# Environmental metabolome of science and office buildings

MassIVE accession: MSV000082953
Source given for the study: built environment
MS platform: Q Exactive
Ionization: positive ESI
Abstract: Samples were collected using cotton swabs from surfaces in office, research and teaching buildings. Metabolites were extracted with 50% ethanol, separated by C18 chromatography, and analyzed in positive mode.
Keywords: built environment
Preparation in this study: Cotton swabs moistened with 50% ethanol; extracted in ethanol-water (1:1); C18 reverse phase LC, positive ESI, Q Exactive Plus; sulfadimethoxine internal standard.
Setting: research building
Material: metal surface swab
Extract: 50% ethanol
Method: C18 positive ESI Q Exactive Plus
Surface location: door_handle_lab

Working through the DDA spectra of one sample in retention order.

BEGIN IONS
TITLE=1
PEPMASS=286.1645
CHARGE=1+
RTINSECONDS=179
81.0699 14 C6H9+
95.0855 24 C7H11+
99.0440 12 C5H7O2+
112.0756 10
113.0596 19 C6H9O2+
119.0855 10 C9H11+
123.0803 40 C8H11O+
125.0961 12 C8H13O+
129.0546 19 C6H9O3+
141.0909 100 C8H13O2+
149.0960 11 C10H13O+
183.1012 11 C10H15O3+
269.1421 14
286.1667 12 precursor
END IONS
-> Likely formula C14H20O5 ([M+NH4]+, ion C14H24NO5+).

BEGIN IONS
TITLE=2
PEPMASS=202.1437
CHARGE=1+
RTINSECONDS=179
95.0855 5 C7H11+
107.0854 6 C8H11+
111.0439 5 C6H7O2+
135.0804 4 C9H11O+
140.1069 11 C8H14NO+
153.0909 4 C9H13O2+
156.1382 14 C9H18NO+
184.1331 100 C10H18NO2+
185.1364 7
END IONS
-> The ion is C10H20NO3+.
Possible structures for C10H19NO3 [M+H]+ (probability): 9-(methylamino)-9-oxononanoic acid, CNC(=O)CCCCCCCC(=O)O, p=30%; none of these, p=70%

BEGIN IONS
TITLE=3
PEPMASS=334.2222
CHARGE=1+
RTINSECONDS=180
76.0393 92 C2H6NO2+
81.0699 41 C6H9+
93.0699 20 C7H9+
95.0855 45 C7H11+
107.0854 30 C8H11+
109.1012 23 C8H13+
121.1011 34 C9H13+
125.0960 19 C8H13O+
145.1010 17 C11H13+
187.1480 55 C14H19+
205.1585 43 C14H21O+
223.1690 77 C14H23O2+
280.1905 38 C16H26NO3+
298.2011 100 C16H28NO4+
END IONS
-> Likely formula C16H31NO6 ([M+H]+, ion C16H32NO6+).
Possible structures for C16H31NO6 [M+H]+ (probability): O=C(O)CNC(=O)CCCCCCCC(O)C(O)CCCCO (in silico), p=13%; none of these, p=87%

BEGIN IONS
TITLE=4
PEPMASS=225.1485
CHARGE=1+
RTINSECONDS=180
85.0647 46 C5H9O+
95.0491 28 C6H7O+
97.0648 32 C6H9O+
99.0440 64 C5H7O2+
107.0855 30 C8H11+
119.0855 27 C9H11+
121.1011 25 C9H13+
123.0804 41 C8H11O+
125.0960 53 C8H13O+
137.0960 25 C9H13O+
149.0960 51 C10H13O+
189.1273 29 C13H17O+
207.1377 100 C13H19O2+
225.1458 36 precursor
END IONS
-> Likely formula C13H20O3 ([M+H]+, ion C13H21O3+).

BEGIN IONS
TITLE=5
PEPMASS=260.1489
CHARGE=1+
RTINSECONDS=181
61.0399 40
72.0808 100 C4H10N+
85.0284 36 C4H5O2+
85.0396 100
86.0236 29 C3H4NO2+
132.0291 86 C4H6NO4+
139.1117 49 C9H15O+
172.1330 29 C9H18NO2+
181.1337 40
196.1331 34 C11H18NO2+
199.1441 61
207.1014 31 C12H15O3+
214.1437 56 C11H20NO3+
242.1383 88 C12H20NO4+
END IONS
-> Likely formula C12H21NO5 ([M+H]+, ion C12H22NO5+). Likely class: Carboxylic acids and derivatives.

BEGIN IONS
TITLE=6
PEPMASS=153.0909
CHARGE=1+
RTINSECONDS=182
56.0497 30
67.0543 20 C5H7+
79.0542 28 C6H7+
81.0698 22 C6H9+
93.0698 100 C7H9+
95.0490 78 C6H7O+
107.0854 79 C8H11+
109.0647 32 C7H9O+
111.0440 37 C6H7O2+
111.0803 60 C7H11O+
125.0596 27 C7H9O2+
125.0959 38 C8H13O+
135.0803 52 C9H11O+
153.0908 96 precursor
END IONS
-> The ion is C9H13O2+.

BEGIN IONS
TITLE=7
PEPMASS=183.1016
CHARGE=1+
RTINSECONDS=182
81.0698 28 C6H9+
93.0698 35 C7H9+
95.0491 49 C6H7O+
95.0854 60 C7H11+
97.0647 33 C6H9O+
99.0440 34 C5H7O2+
119.0854 28 C9H11+
123.0439 86 C7H7O2+
123.0803 100 C8H11O+
125.0596 78 C7H9O2+
137.0960 60 C9H13O+
155.0702 34 C8H11O3+
165.0908 93 C10H13O2+
183.1017 47 precursor
END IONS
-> The ion is C10H15O3+.

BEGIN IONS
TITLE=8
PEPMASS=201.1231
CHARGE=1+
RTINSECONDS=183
56.0497 4 C3H6N+
81.0698 5 C6H9+
95.0855 25 C7H11+
97.1011 14 C7H13+
123.0803 14 C8H11O+
137.0961 4
140.1069 100 C8H14NO+
141.1103 4
158.1174 27 C8H16NO2+
184.1330 10
201.1270 6
END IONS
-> The ion is C9H17N2O3+.

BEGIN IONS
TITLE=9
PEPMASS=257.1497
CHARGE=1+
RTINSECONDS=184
69.0335 7 C4H5O+
81.0698 5 C6H9+
83.0603 7 C4H7N2+
95.0854 5 C7H11+
101.0709 7 C4H9N2O+
111.0804 100 C7H11O+
116.0705 6 C5H10NO2+
129.0657 51 C5H9N2O2+
130.0499 5 C5H8NO3+
147.0761 8 C5H11N2O3+
172.1330 5 C9H18NO2+
179.1064 5 C11H15O2+
195.1377 5
239.1389 6 C12H19N2O3+
END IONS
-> Likely formula C12H20N2O4 ([M+H]+, ion C12H21N2O4+).
Possible structures for C12H20N2O4 [M+H]+ (probability): N(2)-[(2E)-3-methylhex-2-enoyl]-glutamine, CCCC(C)=CC(=O)NC(CCC(N)=O)C(=O)O, p=17%; none of these, p=83%

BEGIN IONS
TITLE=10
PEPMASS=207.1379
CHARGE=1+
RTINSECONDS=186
83.0490 7 C5H7O+
99.0440 6 C5H7O2+
105.0698 5 C8H9+
107.0854 7 C8H11+
109.0647 7 C7H9O+
119.0854 6 C9H11+
123.0803 6 C8H11O+
131.0855 8 C10H11+
147.0803 5 C10H11O+
147.1167 10 C11H15+
149.0959 100 C10H13O+
150.0994 5
189.1272 11 C13H17O+
207.1376 28 precursor
END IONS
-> The ion is C13H19O2+.

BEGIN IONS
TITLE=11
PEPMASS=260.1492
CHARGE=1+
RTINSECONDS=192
86.0963 100 C5H12N+
90.0549 22
97.1011 10 C7H13+
101.0597 18 C5H9O2+
111.0440 18
125.0960 13 C8H13O+
128.0705 7 C6H10NO2+
129.0545 11 C6H9O3+
132.1018 20 C6H14NO2+
177.0908 10
189.1119 10
196.1331 33 C11H18NO2+
214.1436 94 C11H20NO3+
242.1383 34 C12H20NO4+
END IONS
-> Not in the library, but it fragments like 2-(3-carboxypropanoylamino)-3-methylpentanoic acid (CCC(C)C(N=C(O)CCC(=O)O)C(=O)O) offset by +28.0313 = +C2H4. That gives C12H21NO5 ([M+H]+). The formula is firmer than the structure.

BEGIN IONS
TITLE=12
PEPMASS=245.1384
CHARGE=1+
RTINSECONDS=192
55.0545 15 C4H7+
57.0337 14 C3H5O+
67.0543 13 C5H7+
83.0854 23 C6H11+
97.1011 75 C7H13+
107.0854 20 C8H11+
125.0960 100 C8H13O+
135.0803 10 C9H11O+
153.0908 9 C9H13O2+
171.1014 16 C9H15O3+
189.1120 96 C9H17O4+
209.1293 13
227.1278 16
245.1376 99 precursor
END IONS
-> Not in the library, but it fragments like Diethyl 2-methyl-3-oxosuccinate (CCOC(=O)C(=O)C(C)C(=O)OCC) offset by +42.0470 = +C3H6. Formula C12H20O5, [M+H]+. The scaffold is a hypothesis.

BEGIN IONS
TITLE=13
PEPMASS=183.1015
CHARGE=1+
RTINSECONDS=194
93.0698 42 C7H9+
95.0491 40 C6H7O+
95.0854 62 C7H11+
97.0647 38 C6H9O+
99.0440 31 C5H7O2+
119.0854 49 C9H11+
123.0440 68 C7H7O2+
123.0803 95 C8H11O+
125.0596 81 C7H9O2+
137.0960 81 C9H13O+
147.0803 29 C10H11O+
155.0702 28 C8H11O3+
165.0908 100 C10H13O2+
183.1012 50 precursor
END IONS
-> The ion is C10H15O3+.

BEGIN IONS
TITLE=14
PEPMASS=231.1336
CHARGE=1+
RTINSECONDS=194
61.0398 18
97.1011 6 C7H13+
107.0854 6 C8H11+
124.1120 13 C8H14N+
125.0960 8 C8H13O+
152.1067 16 C9H14NO+
153.0908 13 C9H13O2+
170.1173 100 C9H16NO2+
171.1208 5
189.1120 6 C9H17O4+
213.1234 12 C10H17N2O3+
END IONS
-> Likely formula C10H18N2O4 ([M+H]+, ion C10H19N2O4+).
Possible structures for C10H18N2O4 [M+H]+ (probability): NC(=O)NC(=O)CCCCCCCC(=O)O (in silico), p=22%; none of these, p=78%

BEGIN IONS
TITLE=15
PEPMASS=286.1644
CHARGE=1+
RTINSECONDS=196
98.0600 22
101.0596 26 C5H9O2+
113.0596 22 C6H9O2+
123.0803 20 C8H11O+
125.0596 51 C7H9O2+
129.0545 23 C6H9O3+
141.0909 29 C8H13O2+
205.1221 25 C13H17O2+
209.1162 32 C12H17O3+
215.1056 49 C14H15O2+
215.1249 27
233.1169 45 C14H17O3+
251.1271 87 C14H19O4+
269.1375 100 C14H21O5+
END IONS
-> The ion is C14H24NO5+.

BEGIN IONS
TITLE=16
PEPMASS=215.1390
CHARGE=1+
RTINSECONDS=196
56.0497 8 C3H6N+
67.0543 6 C5H7+
69.0699 7 C5H9+
95.0854 18 C7H11+
109.1011 18 C8H13+
137.0960 18 C9H13O+
154.1224 100 C9H16NO+
155.1263 5
168.1380 5
171.1207 8
172.1330 46 C9H18NO2+
187.1115 4
196.1330 14
197.1309 4
END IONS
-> Likely formula C10H18N2O3 ([M+H]+, ion C10H19N2O3+).
Possible structures for C10H18N2O3 [M+H]+ (probability): Dethiobiotin, CC1NC(=O)NC1CCCCCC(=O)O, p=38%; 2-[1-[(carbamoylamino)methyl]cyclohexyl]acetic acid, NC(=O)NCC1(CC(=O)O)CCCCC1, p=4%; none of these, p=58%

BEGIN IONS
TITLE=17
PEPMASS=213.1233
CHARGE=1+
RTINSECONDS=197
61.0398 15
79.0541 7 C6H7+
97.1011 8 C7H13+
107.0854 14 C8H11+
124.1120 35 C8H14N+
125.0959 10 C8H13O+
135.0803 8 C9H11O+
142.1225 6 C8H16NO+
152.1067 18 C9H14NO+
153.0908 24 C9H13O2+
167.1065 14
170.1173 100 C9H16NO2+
171.1213 6
196.1330 6
END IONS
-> Best ion formula, uncertain: C10H17N2O3+.

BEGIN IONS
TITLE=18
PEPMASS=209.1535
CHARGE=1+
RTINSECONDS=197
69.0335 32 C4H5O+
71.0491 41 C4H7O+
99.0440 49 C5H7O2+
107.0854 30 C8H11+
109.1011 37 C8H13+
121.1011 34 C9H13+
123.0803 100 C8H11O+
125.0596 65 C7H9O2+
133.1011 43 C10H13+
149.0960 35 C10H13O+
151.1116 88 C10H15O+
191.1169 34
191.1418 33
209.1528 67 precursor
END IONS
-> The ion is C13H21O2+.

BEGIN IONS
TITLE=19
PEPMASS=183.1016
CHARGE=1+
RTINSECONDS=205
81.0698 23 C6H9+
93.0698 31 C7H9+
95.0490 30 C6H7O+
95.0854 45 C7H11+
97.0647 29 C6H9O+
99.0440 25 C5H7O2+
119.0854 27 C9H11+
123.0439 47 C7H7O2+
123.0803 100 C8H11O+
125.0596 61 C7H9O2+
137.0960 43 C9H13O+
147.0802 24 C10H11O+
165.0908 73 C10H13O2+
183.1012 32 precursor
END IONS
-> The ion is C10H15O3+.

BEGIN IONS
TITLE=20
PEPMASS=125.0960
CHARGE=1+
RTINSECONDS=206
55.0181 7 C3H3O+
55.0545 41 C4H7+
67.0543 11 C5H7+
69.0335 7 C4H5O+
69.0699 12 C5H9+
79.0542 15 C6H7+
81.0698 28 C6H9+
82.0651 2
83.0490 11 C5H7O+
83.0854 5 C6H11+
97.0648 6 C6H9O+
97.1011 28 C7H13+
107.0854 20 C8H11+
125.0960 100 precursor
END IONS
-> The ion is C8H13O+.
